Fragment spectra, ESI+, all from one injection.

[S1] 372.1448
132.1019:3 238.0864:4[C15H12NO2+] 280.1335:7[C18H18NO2+] 308.1283:24[C19H18NO3+] 309.1317:4 326.1389:11[C19H20NO4+] 336.1235:16[C20H18NO4+] 337.1272:2 354.1339:100[C20H20NO5+] 355.1372:17
ID: Likely formula C20H21NO6 ([M+H]+, ion C20H22NO6+). Estimated probability 0.97. Retention time: 198 s.

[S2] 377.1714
104.0529:9 115.0390:4[C5H7O3+] 116.0707:5[C5H10NO2+] 120.0809:6[C8H10N+] 138.0915:7[C8H12NO+] 158.1178:6[C8H16NO2+] 166.0865:7[C9H12NO2+] 184.0969:89[C9H14NO3+] 185.1004:5 212.0919:100[C10H14NO4+] 213.0954:8 229.1546:4 259.1294:6[C11H19N2O5+] 261.1390:4 263.1393:5[C14H19N2O3+] 313.1546:3 359.1604:72[C19H23N2O5+] 360.1637:12 377.1695:8[precursor]
ID: Likely formula C19H24N2O6 ([M+H]+, ion C19H25N2O6+). Estimated probability 0.99. Retention time: 214 s.
Possible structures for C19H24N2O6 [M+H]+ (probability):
  O=C(O)CCCC(=O)N1CCCC1C(=O)NC(Cc1ccccc1)C(=O)O (in silico) 0.16
  none of these 0.84

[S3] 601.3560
100.0393:7[C4H6NO2+] 154.0863:6[C8H12NO2+] 165.1025:8[C9H13N2O+] 166.0863:14[C9H12NO2+] 183.1129:15[C9H15N2O2+] 197.1288:3 201.1235:100[C9H17N2O3+] 202.1269:6 215.1394:3 223.1443:3 261.1603:5 283.1290:14[C13H19N2O5+] 291.1709:7 301.1398:5 309.1818:5 319.2345:3[C14H31N4O4+] 326.2075:5 401.2399:92[C18H33N4O6+] 402.2428:15 517.3029:7 547.3156:6 601.3564:64[precursor]
ID: Tentative: deferrioxamine E (C27H48N6O9, [M+H]+), O=C1CCC(=O)N(O)CCCCCNC(=O)CCC(=O)N(O)CCCCCNC(=O)CCC(=O)N(O)CCCCCN1, or a close isomer. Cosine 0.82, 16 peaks. Retention time: 186 s.

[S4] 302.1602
103.0391:10[C4H7O3+] 146.0813:10[C6H12NO3+] 154.1228:8[C9H16NO+] 157.0861:3 182.1177:100[C10H16NO2+] 183.1210:5 210.1125:3 228.1234:3 231.1229:8[C11H19O5+] 284.1499:9[C14H22NO5+] 302.1602:50[precursor]
ID: Composition C14H24NO6+; not identified further. Estimated probability 0.98. Retention time: 179 s.

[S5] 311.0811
108.0445:6[C6H6NO+] 140.1070:1 155.0691:1 156.0115:33[C6H6NO2S+ (*S(=O)(=O)c1ccc(N)cc1)] 156.0770:32[C6H10N3O2+ (*Nc1cc(OC)nc(OC)n1)] 157.0153:1 157.0804:1 183.1495:1 218.0233:8[C6H8N3O4S+ (*S(=O)(=O)Nc1cc(OC)nc(OC)n1)] 225.1029:1 227.1393:2 236.0337:1 236.0920:1 245.1037:15[C12H13N4O2+] 246.1060:1 292.1004:11 293.1035:4 311.0812:100[precursor]
ID: [M+H]+, C12H14N4O4S, COc1cc(NS(=O)(=O)c2ccc(N)cc2)nc(OC)n1, Sulfadimethoxine [level 2]. Compound class: Benzenoids / Benzene and substituted derivatives. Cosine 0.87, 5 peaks. Retention time: 234 s.

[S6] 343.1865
116.0707:67[C5H10NO2+] 158.0966:18[C11H12N+] 182.1178:15[C10H16NO2+] 184.0969:14[C9H14NO3+] 210.1127:22[C11H16NO3+] 212.0920:19[C10H14NO4+] 213.1235:37[C10H17N2O3+] 225.1600:36[C12H21N2O2+] 227.1392:46[C11H19N2O3+] 228.1234:18[C11H18NO4+] 254.1389:25[C13H20NO4+] 255.1705:18[C13H23N2O3+] 256.1183:10[C12H18NO5+] 259.1291:53[C11H19N2O5+] 273.1447:35[C12H21N2O5+] 279.1708:14[C15H23N2O3+] 297.1812:100[C15H25N2O4+] 298.1845:14 301.1762:10[C14H25N2O5+] 325.1564:9 325.1762:42[C16H25N2O5+] 343.1868:37[precursor]
ID: Likely formula C16H26N2O6 ([M+H]+, ion C16H27N2O6+). Estimated probability 0.96. Retention time: 186 s.

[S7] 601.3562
100.0394:6[C4H6NO2+] 102.0915:4[C5H12NO+] 138.0914:3[C8H12NO+] 154.0864:7[C8H12NO2+] 165.1024:8[C9H13N2O+] 166.0865:13[C9H12NO2+] 168.1021:2[C9H14NO2+] 183.1130:15[C9H15N2O2+] 201.1235:100[C9H17N2O3+] 202.1271:6 219.1342:4[C9H19N2O4+] 283.1290:15[C13H19N2O5+] 301.1399:7 319.2341:3[C14H31N4O4+] 383.2293:3 401.2399:87[C18H33N4O6+] 402.2431:12 601.3561:39[precursor]
ID: deferrioxamine E, C27H48N6O9, [M+H]+, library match (level 2). SMILES O=C1CCC(=O)N(O)CCCCCNC(=O)CCC(=O)N(O)CCCCCNC(=O)CCC(=O)N(O)CCCCCN1 No standard was run, so an isomer is possible. Class: Macrolactams. Retention time: 181 s.

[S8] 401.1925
116.0707:9[C5H10NO2+] 132.1020:9[C6H14NO2+] 180.1384:12[C11H18NO+] 197.1287:8[C10H17N2O2+] 208.1338:8[C12H18NO2+] 226.1440:51[C12H20NO3+] 227.1028:4[C10H15N2O4+] 227.1473:4 238.1076:4[C12H16NO4+] 245.1136:8[C10H17N2O5+] 254.1389:57[C13H20NO4+] 255.1425:4 255.1708:9[C13H23N2O3+] 256.1182:6[C12H18NO5+] 284.1133:10[C13H18NO6+] 311.1971:7[C16H27N2O4+] 337.1765:13[C17H25N2O5+] 355.1866:12[C17H27N2O6+] 357.2016:8[C17H29N2O6+] 365.1710:35[C18H25N2O6+] 383.1816:100[C18H27N2O7+] 384.1857:13
ID: Likely formula C18H28N2O8 ([M+H]+, ion C18H29N2O8+). Estimated probability 0.94. Retention time: 198 s.

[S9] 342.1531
116.0707:7[C5H10NO2+] 118.0863:4[C5H12NO2+] 132.1020:56[C6H14NO2+] 182.1178:5[C10H16NO2+] 183.1130:46 183.1494:16 186.0738:18[C6H13NNaO4+] 197.1285:4 210.1127:4[C11H16NO3+] 211.1077:5 211.1442:6 227.1394:6 228.1211:43[C9H19NNaO4+] 254.1389:20[C13H20NO4+] 255.1703:6 273.1446:6 277.1548:4 280.0818:12 297.1812:14 301.1761:4 325.1759:5 342.1528:100[precursor]
ID: Likely formula C14H25NO7 ([M+Na]+, ion C14H25NNaO7+). Class: Carboxylic acids and derivatives. This ion alone may not settle the call. Estimated probability 0.92. Retention time: 171 s.

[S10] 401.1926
102.0550:5[C4H8NO2+] 116.0707:14[C5H10NO2+] 157.0862:4 180.1383:9[C11H18NO+] 197.1286:14[C10H17N2O2+] 208.1334:9[C12H18NO2+] 225.1236:7[C11H17N2O3+] 226.1440:46[C12H20NO3+] 227.1029:6[C10H15N2O4+] 227.1475:4 240.1234:4 245.1134:10[C10H17N2O5+] 254.1389:59[C13H20NO4+] 255.1424:6 255.1702:3 271.1290:5[C12H19N2O5+] 337.1761:7[C17H25N2O5+] 355.1863:8[C17H27N2O6+] 365.1711:32[C18H25N2O6+] 366.1745:3 383.1816:100[C18H27N2O7+] 384.1851:12
ID: Likely formula C18H28N2O8 ([M+H]+, ion C18H29N2O8+). Class: Carboxylic acids and derivatives. Estimated probability 0.96. Retention time: 188 s.

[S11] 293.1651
117.0699:2[C9H9+] 159.0918:24[C10H11N2+] 160.0950:1 266.1025:4 276.0867:1 293.1650:100[precursor]
ID: Composition C19H21N2O+; not identified further. Estimated probability 0.93. Retention time: 227 s.

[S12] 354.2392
167.1545:100[C10H19N2+] 168.1578:7 178.1228:4[C11H16NO+] 181.0860:2 195.1493:65[C11H19N2O+] 196.1526:4 201.1235:10[C9H17N2O3+] 210.0763:3 216.1022:5 223.1444:84[C12H19N2O2+] 224.1479:6 227.0916:4 257.1862:35[C13H25N2O3+] 258.1896:3 290.1419:3 301.1283:3 336.1445:3 354.2391:27[precursor]
ID: Likely formula C18H31N3O4 ([M+H]+, ion C18H32N3O4+). Class: Carboxylic acids and derivatives. Estimated probability 0.92. Retention time: 182 s.

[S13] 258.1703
103.0390:33[C4H7O3+] 104.0425:1 118.0862:1 132.1020:5[C6H14NO2+] 156.1385:23[C9H18NO+] 157.1416:1 166.1228:7[C10H16NO+] 168.0809:2 171.1017:2[C9H15O3+] 174.1127:2[C8H16NO3+] 184.0757:2 184.1334:6[C10H18NO2+] 188.1282:11[C9H18NO3+] 189.1316:1 212.1284:1 213.0659:2 230.0814:13 231.0854:1 240.1232:1 258.1703:100[precursor]
ID: Composition C13H24NO4+; not identified further. This ion alone may not settle the call. Estimated probability 0.95. Retention time: 188 s.

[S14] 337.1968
103.0390:3 120.0808:2 146.0812:7[C6H12NO3+] 182.1176:36[C10H16NO2+] 183.1210:2 210.1126:4[C11H16NO3+] 216.1021:2 228.1232:13[C11H18NO4+] 231.1228:10[C11H19O5+] 259.1177:3 284.1493:12[C14H22NO5+] 302.1599:100[C14H24NO6+] 303.1633:9
ID: Likely formula C14H25NO7 ([M+NH4]+, ion C14H29N2O7+). Estimated probability 0.99. Retention time: 176 s.

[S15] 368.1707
117.0699:4 140.1071:2 142.0865:4[C7H12NO2+] 218.1178:5[C13H16NO2+] 254.1388:5[C13H20NO4+] 258.1487:4 266.0661:6[C12H12NO6+] 276.1231:4 276.1596:4[C16H22NO3+] 278.1387:7[C15H20NO4+] 304.1180:5[C16H18NO5+] 304.1544:4 322.1283:5[C16H20NO6+] 322.1652:100[C17H24NO5+] 323.1685:12 332.1496:6[C18H22NO5+] 340.1760:3 350.1270:5 350.1601:39[C18H24NO6+] 351.1632:5 368.1687:22[precursor]
ID: Likely formula C18H25NO7 ([M+H]+, ion C18H26NO7+). Estimated probability 0.86. Retention time: 205 s.

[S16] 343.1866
116.0707:100[C5H10NO2+] 118.0863:17[C5H12NO2+] 148.1121:5[C10H14N+] 158.0966:8[C11H12N+] 182.1177:25[C10H16NO2+] 184.0969:10[C9H14NO3+] 197.1285:14[C10H17N2O2+] 200.1283:6[C10H18NO3+] 211.1076:7[C10H15N2O3+] 211.1441:7[C11H19N2O2+] 212.0919:23[C10H14NO4+] 226.1076:8[C11H16NO4+] 228.1232:14[C11H18NO4+] 252.1232:6[C13H18NO4+] 254.1389:61[C13H20NO4+] 255.1420:5 259.1288:6[C11H19N2O5+] 279.1707:6[C15H23N2O3+] 297.1811:13[C15H25N2O4+] 324.1233:4 325.1759:35[C16H25N2O5+] 326.1796:5
ID: Likely formula C16H26N2O6 ([M+H]+, ion C16H27N2O6+). Class: Carboxylic acids and derivatives. Estimated probability 1.00. Retention time: 203 s.

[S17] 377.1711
104.0530:9 116.0705:9[C5H10NO2+] 120.0809:8[C8H10N+] 130.0651:10[C9H8N+] 182.1177:22[C10H16NO2+] 184.0970:43[C9H14NO3+] 196.0968:14[C10H14NO3+] 212.0918:45[C10H14NO4+] 213.1236:51[C10H17N2O3+] 214.1074:9[C10H16NO4+] 228.1232:16[C11H18NO4+] 229.1551:16[C11H21N2O3+] 240.1233:23[C12H18NO4+] 242.1212:14 259.1294:100[C11H19N2O5+] 259.1441:15[C15H19N2O2+] 260.1323:8 280.1161:9 288.1271:9 331.1656:28[C18H23N2O4+] 359.1606:36[C19H23N2O5+] 377.1693:68[precursor]
ID: Likely formula C19H24N2O6 ([M+H]+, ion C19H25N2O6+). Class: Carboxylic acids and derivatives. Estimated probability 0.91. Retention time: 209 s.

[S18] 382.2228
111.0805:7[C7H11O+] 117.0700:53[C9H9+] 118.0733:3 120.0809:2 128.1071:2 134.0966:2 152.1070:3 156.1021:80[C8H14NO2+] 157.0862:5[C8H13O3+] 157.1054:4 173.0596:2 231.1230:9[C11H19O5+] 244.1338:6 272.1648:100[C17H22NO2+] 273.1682:11 290.1753:75[C17H24NO3+] 291.1790:9 364.1770:5 364.2121:14[C20H30NO5+]
ID: Composition C20H32NO6+; not identified further. Class: Benzene and substituted derivatives. Estimated probability 0.98. Retention time: 243 s.

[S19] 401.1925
116.0708:24[C5H10NO2+] 180.1384:9[C11H18NO+] 208.1337:10[C12H18NO2+] 211.0719:9[C9H11N2O4+] 222.1129:9[C12H16NO3+] 224.0920:30[C11H14NO4+] 226.1441:37[C12H20NO3+] 229.1550:9[C11H21N2O3+] 240.1232:11[C12H18NO4+] 242.1028:8[C11H16NO5+] 245.1136:9[C10H17N2O5+] 252.0869:13[C12H14NO5+] 254.1389:47[C13H20NO4+] 268.1186:10[C13H18NO5+] 270.0975:57[C12H16NO6+] 271.1295:13[C12H19N2O5+] 285.1449:9[C13H21N2O5+] 337.1765:22[C17H25N2O5+] 355.1869:30[C17H27N2O6+] 365.1711:27[C18H25N2O6+] 383.1818:100[C18H27N2O7+] 384.1850:9
ID: Likely formula C18H28N2O8 ([M+H]+, ion C18H29N2O8+). Class: Carboxylic acids and derivatives. Estimated probability 0.93. Retention time: 183 s.

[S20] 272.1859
103.0391:32[C4H7O3+] 104.0425:1 116.0707:3[C5H10NO2+] 132.1020:9[C6H14NO2+] 149.0600:1 167.1068:1 170.1542:8[C10H20NO+] 171.1017:2[C9H15O3+] 187.0966:1 188.1283:25[C9H18NO3+] 189.1317:1 198.1489:2[C11H20NO2+] 208.1333:1 226.0864:1 226.1442:1 254.1389:30 255.1228:1 255.1423:2 272.1859:100[precursor]
ID: Composition C14H26NO4+; not identified further. This ion alone may not settle the call. Estimated probability 0.93. Retention time: 227 s.

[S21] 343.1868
116.0706:20[C5H10NO2+] 138.0914:5[C8H12NO+] 158.0966:17[C11H12N+] 166.0863:4[C9H12NO2+] 182.1177:18[C10H16NO2+] 183.1493:11[C10H19N2O+] 184.0969:63[C9H14NO3+] 185.1001:3 211.1443:4[C11H19N2O2+] 212.0918:100[C10H14NO4+] 213.0954:6 213.1233:5[C10H17N2O3+] 226.1076:5[C11H16NO4+] 228.1232:10[C11H18NO4+] 229.1549:6[C11H21N2O3+] 254.1388:35[C13H20NO4+] 259.1292:11[C11H19N2O5+] 279.1706:4 280.0815:6 297.1810:8[C15H25N2O4+] 325.1759:83[C16H25N2O5+] 326.1790:10
ID: Likely formula C16H26N2O6 ([M+H]+, ion C16H27N2O6+). Estimated probability 0.96. Retention time: 197 s.
Possible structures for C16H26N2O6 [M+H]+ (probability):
  CCC(C)C(NC(=O)C1CCCN1C(=O)CCCC(=O)O)C(=O)O (in silico) 0.07
  CC(C)CC(NC(=O)C1CCCN1C(=O)CCCC(=O)O)C(=O)O (in silico) 0.05
  none of these 0.88

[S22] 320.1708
103.0390:10[C4H7O3+] 114.0550:7[C5H8NO2+] 115.0391:4[C5H7O3+] 146.0813:4 154.1229:3 180.1021:3 181.1045:5 182.1177:100[C10H16NO2+] 183.1210:7 188.1281:4 189.0758:7[C8H13O5+] 200.1282:14[C10H18NO3+] 210.1127:6[C11H16NO3+] 228.1233:16[C11H18NO4+] 231.1230:7[C11H19O5+] 256.1544:3 258.1702:5[C13H24NO4+] 284.1495:9[C14H22NO5+] 302.1601:59[C14H24NO6+] 303.1632:6 320.1661:2
ID: Likely formula C14H25NO7 ([M+H]+, ion C14H26NO7+). Estimated probability 0.99. Retention time: 172 s.

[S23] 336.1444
101.0598:11[C5H9O2+] 103.0390:17[C4H7O3+] 111.0805:12[C7H11O+] 115.0754:13[C6H11O2+] 117.0700:42[C9H9+] 120.0809:92[C8H10N+] 123.0806:19[C8H11O+] 152.1072:27[C9H14NO+] 169.0862:9[C9H13O3+] 181.0861:100[C10H13O3+] 184.0607:14[C8H10NO4+] 199.0967:14[C10H15O4+] 216.1022:79[C13H14NO2+] 222.1128:14[C12H16NO3+] 227.0917:86[C11H15O5+] 244.0971:22[C14H14NO3+] 254.1388:15[C13H20NO4+] 290.1388:10[C16H20NO4+] 300.1233:24[C17H18NO4+] 301.1284:66 318.1339:66[C17H20NO5+] 336.1445:71[precursor]
ID: Composition C17H22NO6+; not identified further. Estimated probability 0.97. Retention time: 187 s.

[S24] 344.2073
103.0391:29[C4H7O3+] 111.0805:6[C7H11O+] 132.1020:5[C6H14NO2+] 156.1021:63[C8H14NO2+] 157.0862:7[C8H13O3+] 168.1021:4[C9H14NO2+] 182.1177:15[C10H16NO2+] 186.1129:4[C9H16NO3+] 188.1283:8[C9H18NO3+] 210.1491:21[C12H20NO2+] 224.1648:100[C13H22NO2+] 225.1684:12 226.0867:9 228.1023:13[C14H14NO2+] 228.1230:11[C11H18NO4+] 231.1230:30[C11H19O5+] 254.0814:27 254.1390:33[C13H20NO4+] 256.1546:16[C13H22NO4+] 280.1541:6[C15H22NO4+] 326.1964:9[C17H28NO5+] 344.2073:83[precursor]
ID: Composition C17H30NO6+; not identified further. Estimated probability 0.97. Retention time: 235 s.

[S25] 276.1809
103.0390:16[C4H7O3+] 118.0863:2 156.1385:78[C9H18NO+] 157.1418:4 159.1017:3 174.1126:7[C8H16NO3+] 184.1333:34[C10H18NO2+] 188.1281:3 192.1232:3 248.0920:4 258.1702:100[C13H24NO4+] 259.1736:7
ID: Likely formula C13H25NO5 ([M+H]+, ion C13H26NO5+). Class: Carboxylic acids and derivatives. Estimated probability 1.00. Retention time: 186 s.

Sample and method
Species: Actinobacteria bacterium OK006
Acquired on: Q Exactive
Preparation in this study: Culture supernatant dried, extracted with methanol:water 1:1; reverse phase C18 LC-MS/MS on Q Exactive, positive electrospray ionization.
Method: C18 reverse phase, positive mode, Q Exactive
Strain: Actinobacteria bacterium OK006
Extract: methanol-water (1:1)
Material: culture supernatant
Medium: R2A
Dataset: Populus trees 153 microbial isolates
